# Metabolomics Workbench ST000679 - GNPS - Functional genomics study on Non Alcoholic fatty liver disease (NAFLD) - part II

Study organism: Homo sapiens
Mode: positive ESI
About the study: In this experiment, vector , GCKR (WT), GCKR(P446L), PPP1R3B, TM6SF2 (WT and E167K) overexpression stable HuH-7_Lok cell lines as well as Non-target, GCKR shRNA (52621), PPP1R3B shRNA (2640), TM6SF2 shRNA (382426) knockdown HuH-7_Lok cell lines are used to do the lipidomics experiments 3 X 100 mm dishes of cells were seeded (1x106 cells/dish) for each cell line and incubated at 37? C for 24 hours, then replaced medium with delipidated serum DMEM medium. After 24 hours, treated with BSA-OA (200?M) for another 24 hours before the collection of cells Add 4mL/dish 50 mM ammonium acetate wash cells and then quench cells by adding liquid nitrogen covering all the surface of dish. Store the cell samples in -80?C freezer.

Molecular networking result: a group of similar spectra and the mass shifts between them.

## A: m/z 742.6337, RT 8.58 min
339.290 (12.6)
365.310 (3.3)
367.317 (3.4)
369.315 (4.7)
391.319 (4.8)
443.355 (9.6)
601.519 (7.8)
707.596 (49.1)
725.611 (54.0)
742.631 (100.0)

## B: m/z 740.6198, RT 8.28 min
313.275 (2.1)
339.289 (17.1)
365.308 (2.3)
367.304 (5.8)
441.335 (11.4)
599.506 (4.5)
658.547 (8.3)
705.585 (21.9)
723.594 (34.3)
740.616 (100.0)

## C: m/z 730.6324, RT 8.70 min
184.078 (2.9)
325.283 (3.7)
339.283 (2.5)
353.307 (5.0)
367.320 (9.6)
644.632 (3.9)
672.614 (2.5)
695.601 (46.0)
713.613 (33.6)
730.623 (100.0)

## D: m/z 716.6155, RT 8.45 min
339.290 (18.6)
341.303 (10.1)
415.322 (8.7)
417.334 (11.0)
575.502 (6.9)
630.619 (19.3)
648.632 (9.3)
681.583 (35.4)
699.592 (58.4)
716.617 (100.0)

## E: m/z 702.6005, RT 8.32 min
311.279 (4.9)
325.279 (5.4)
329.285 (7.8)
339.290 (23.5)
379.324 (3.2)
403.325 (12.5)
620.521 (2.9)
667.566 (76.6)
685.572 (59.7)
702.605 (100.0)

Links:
A = E +C3H4 (40.033)
A = B +H2 (2.014)
A = D +C2H2 (26.018)
C = E +C2H4 (28.032)

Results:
A: Level 3: DG 44:6 | C47H80O5 | [M+NH4]+. Only the total of carbons and double bonds is known.
E: Best ion formula, uncertain: C44H80NO5+.
B: [M+NH4]+ of DG 18:1_26:6, C47H78O5 (rule-based lipid annotation).
D: The ion is C45H82NO5+. Class: Glycerolipids.
C: Level 3: DG 43:5 | C46H80O5 | [M+NH4]+. Sum composition; the individual chains are not resolved.
